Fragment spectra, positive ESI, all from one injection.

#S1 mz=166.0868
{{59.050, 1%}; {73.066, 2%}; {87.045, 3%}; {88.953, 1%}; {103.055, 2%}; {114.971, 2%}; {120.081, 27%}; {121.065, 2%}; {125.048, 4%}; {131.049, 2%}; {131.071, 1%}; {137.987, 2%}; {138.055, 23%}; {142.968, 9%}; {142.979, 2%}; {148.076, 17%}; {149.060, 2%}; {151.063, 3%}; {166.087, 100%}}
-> Composition C9H12NO2+; not identified further. Estimated probability 1.00. Eluted at 147 s.
Annotated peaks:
  59.050 = C3H7O+
  73.066 = C4H9O+
  87.045 = C4H7O2+
  103.055 = C8H7+
  120.081 = C8H10N+
  121.065 = C8H9O+
  125.048 = C6H7NO2+•
  131.049 = C9H7O+
  138.055 = C7H8NO2+
  148.076 = C9H10NO+
  149.060 = C9H9O2+
  166.087 = precursor

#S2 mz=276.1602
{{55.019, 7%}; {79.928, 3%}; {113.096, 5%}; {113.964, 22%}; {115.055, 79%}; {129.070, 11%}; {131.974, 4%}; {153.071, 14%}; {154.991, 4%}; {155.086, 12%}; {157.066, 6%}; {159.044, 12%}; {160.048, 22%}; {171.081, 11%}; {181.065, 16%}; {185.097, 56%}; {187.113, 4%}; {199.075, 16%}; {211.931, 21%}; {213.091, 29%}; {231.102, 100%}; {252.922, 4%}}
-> Composition C16H22NO3+; not identified further. Estimated probability 0.99. Eluted at 148 s.
Annotated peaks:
  55.019 = C3H3O+
  113.096 = C7H13O+
  115.055 = C9H7+
  129.070 = C10H9+
  155.086 = C12H11+
  157.066 = C11H9O+
  159.044 = C10H7O2+
  171.081 = C12H11O+
  181.065 = C13H9O+
  185.097 = C13H13O+
  199.075 = C13H11O2+
  213.091 = C14H13O2+
  231.102 = C14H15O3+

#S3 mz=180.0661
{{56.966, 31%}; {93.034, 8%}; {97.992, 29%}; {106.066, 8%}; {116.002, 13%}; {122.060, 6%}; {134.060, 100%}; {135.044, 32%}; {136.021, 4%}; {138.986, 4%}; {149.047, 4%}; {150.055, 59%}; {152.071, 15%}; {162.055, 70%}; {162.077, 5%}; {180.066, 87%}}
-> C9H10NO3+; most likely C9H9NO3 as [M+H]+. No structure assigned. Estimated probability 0.88. Eluted at 146 s.
Annotated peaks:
  93.034 = C6H5O+
  106.066 = C7H8N+
  122.060 = C7H8NO+
  134.060 = C8H8NO+
  135.044 = C8H7O2+
  150.055 = C8H8NO2+
  152.071 = C8H10NO2+
  162.055 = C9H8NO2+
  180.066 = precursor

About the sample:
Species: Piper betle
Acquired on: Q Exactive
Material: leaf
Dataset: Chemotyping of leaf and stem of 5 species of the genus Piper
Keywords: piper
Accession: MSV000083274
